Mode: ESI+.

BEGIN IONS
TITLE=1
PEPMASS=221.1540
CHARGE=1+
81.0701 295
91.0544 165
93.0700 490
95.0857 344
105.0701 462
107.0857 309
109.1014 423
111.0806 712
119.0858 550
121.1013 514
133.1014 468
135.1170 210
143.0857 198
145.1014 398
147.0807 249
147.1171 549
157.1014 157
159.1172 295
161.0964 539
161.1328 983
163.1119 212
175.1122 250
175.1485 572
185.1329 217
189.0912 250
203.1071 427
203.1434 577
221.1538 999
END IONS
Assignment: Ion formula C14H21O2+; adduct and structure open. Estimated probability 1.00. Observed at 8.7 min.

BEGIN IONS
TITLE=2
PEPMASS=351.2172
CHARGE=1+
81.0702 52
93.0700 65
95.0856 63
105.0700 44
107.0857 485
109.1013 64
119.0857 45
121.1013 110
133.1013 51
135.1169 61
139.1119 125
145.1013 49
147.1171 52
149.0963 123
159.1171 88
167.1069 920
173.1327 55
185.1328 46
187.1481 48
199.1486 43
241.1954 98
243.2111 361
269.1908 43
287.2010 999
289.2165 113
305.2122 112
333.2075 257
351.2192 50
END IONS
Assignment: Ion formula C20H31O5+; adduct and structure open. Estimated probability 1.00. Observed at 8.7 min.

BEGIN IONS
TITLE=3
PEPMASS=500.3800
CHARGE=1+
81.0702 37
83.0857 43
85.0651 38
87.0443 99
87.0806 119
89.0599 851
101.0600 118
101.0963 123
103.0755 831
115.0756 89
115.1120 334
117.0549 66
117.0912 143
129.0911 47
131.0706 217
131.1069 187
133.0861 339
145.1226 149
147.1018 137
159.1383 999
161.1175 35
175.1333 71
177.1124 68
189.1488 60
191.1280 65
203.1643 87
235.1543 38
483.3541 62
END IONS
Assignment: C24H54NO9+; most likely C24H50O9 as [M+NH4]+. No structure assigned. Estimated probability 0.97. Observed at 8.8 min.

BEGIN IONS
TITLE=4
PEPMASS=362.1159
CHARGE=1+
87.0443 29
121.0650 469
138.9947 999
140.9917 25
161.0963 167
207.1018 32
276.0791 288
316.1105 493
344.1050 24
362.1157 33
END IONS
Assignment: Putatively bezafibrate (C19H20ClNO4, [M+H]+): CC(C)(Oc1ccc(CCNC(=O)c2ccc(Cl)cc2)cc1)C(=O)O. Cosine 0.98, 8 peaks. Observed at 8.8 min.

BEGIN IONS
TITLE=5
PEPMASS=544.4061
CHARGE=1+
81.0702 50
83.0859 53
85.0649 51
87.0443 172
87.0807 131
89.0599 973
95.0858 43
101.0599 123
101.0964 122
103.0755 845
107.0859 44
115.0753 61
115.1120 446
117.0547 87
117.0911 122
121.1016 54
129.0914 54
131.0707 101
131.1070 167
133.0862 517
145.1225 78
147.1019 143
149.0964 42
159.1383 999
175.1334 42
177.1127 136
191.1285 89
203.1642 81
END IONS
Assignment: C26H58NO10+; most likely C26H54O10 as [M+NH4]+. No structure assigned. Estimated probability 0.98. Observed at 8.8 min.

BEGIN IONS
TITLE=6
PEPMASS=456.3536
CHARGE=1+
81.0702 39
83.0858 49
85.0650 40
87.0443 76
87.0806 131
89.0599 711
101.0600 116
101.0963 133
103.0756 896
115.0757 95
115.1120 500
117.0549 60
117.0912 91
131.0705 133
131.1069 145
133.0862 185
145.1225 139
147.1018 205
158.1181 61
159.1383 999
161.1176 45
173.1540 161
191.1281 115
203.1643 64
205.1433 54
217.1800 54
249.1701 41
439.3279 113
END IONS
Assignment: C22H50NO8+; most likely C22H46O8 as [M+NH4]+. No structure assigned. Estimated probability 0.94. Observed at 8.8 min.

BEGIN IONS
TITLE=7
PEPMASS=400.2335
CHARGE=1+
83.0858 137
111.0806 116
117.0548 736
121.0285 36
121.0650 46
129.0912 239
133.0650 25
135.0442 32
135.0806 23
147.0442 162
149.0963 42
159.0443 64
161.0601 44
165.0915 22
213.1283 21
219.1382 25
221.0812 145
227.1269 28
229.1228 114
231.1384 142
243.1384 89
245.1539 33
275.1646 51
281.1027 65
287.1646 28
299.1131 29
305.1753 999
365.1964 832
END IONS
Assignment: C20H34NO7+; most likely C20H30O7 as [M+NH4]+. No structure assigned. Estimated probability 0.93. Observed at 8.8 min.

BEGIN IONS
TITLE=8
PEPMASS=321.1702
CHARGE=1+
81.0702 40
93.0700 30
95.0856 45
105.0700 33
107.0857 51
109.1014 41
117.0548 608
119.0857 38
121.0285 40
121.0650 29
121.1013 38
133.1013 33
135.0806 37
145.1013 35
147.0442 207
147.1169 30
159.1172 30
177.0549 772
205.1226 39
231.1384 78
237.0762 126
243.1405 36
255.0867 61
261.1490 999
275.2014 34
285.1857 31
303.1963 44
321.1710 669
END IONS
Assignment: Ion formula C18H25O5+; adduct and structure open. Estimated probability 0.99. Observed at 8.8 min.

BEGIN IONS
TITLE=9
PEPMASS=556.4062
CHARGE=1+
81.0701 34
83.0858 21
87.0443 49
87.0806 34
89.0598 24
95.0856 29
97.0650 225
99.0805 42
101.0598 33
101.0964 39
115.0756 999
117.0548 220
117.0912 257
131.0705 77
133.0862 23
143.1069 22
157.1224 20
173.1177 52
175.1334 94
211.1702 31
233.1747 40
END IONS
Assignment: C27H58NO10+; most likely C27H54O10 as [M+NH4]+. No structure assigned. Estimated probability 0.94. Observed at 8.8 min.

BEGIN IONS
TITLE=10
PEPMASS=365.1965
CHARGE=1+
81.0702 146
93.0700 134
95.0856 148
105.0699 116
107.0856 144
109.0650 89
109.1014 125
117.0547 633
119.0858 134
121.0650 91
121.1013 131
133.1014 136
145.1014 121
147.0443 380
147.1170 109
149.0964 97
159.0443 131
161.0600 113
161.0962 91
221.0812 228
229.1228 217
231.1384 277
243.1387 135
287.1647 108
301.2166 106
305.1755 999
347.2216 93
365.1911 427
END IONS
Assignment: Ion formula C20H29O6+; adduct and structure open. Estimated probability 1.00. Observed at 8.8 min.

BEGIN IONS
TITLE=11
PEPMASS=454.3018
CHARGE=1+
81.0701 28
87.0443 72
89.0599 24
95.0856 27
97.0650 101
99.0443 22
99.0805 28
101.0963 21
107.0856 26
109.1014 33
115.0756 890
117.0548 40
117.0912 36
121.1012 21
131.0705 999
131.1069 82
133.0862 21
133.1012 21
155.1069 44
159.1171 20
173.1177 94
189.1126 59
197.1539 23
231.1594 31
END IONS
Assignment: Ion formula C21H44NO9+; adduct and structure open. This ion alone may not settle the call. Estimated probability 0.95. Observed at 8.8 min.

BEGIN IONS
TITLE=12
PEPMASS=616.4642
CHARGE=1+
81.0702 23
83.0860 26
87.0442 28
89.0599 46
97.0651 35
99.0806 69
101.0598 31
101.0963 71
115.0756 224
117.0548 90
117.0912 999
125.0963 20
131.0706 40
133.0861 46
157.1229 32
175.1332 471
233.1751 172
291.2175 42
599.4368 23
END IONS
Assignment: PPG (10), CC(O)COC(C)COC(C)COC(C)COC(C)COC(C)COC(C)COC(C)COC(C)COC(C)CO or a close isomer (C30H62O11, [M+NH4]+). Estimated probability 0.94. Observed at 8.9 min.
Candidates for C30H62O11 [M+NH4]+, with the chance of each: PPG (10), CC(O)COC(C)COC(C)COC(C)COC(C)COC(C)COC(C)COC(C)COC(C)COC(C)CO (47%); CC(O)COC(C)COC(C)COC(C)COC(C)COCC(C)OCC(C)OCC(C)OCC(C)OCC(C)O (10%); something else (43%)

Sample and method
Source given for the study: environmental samples
Instrument: Q Exactive
Study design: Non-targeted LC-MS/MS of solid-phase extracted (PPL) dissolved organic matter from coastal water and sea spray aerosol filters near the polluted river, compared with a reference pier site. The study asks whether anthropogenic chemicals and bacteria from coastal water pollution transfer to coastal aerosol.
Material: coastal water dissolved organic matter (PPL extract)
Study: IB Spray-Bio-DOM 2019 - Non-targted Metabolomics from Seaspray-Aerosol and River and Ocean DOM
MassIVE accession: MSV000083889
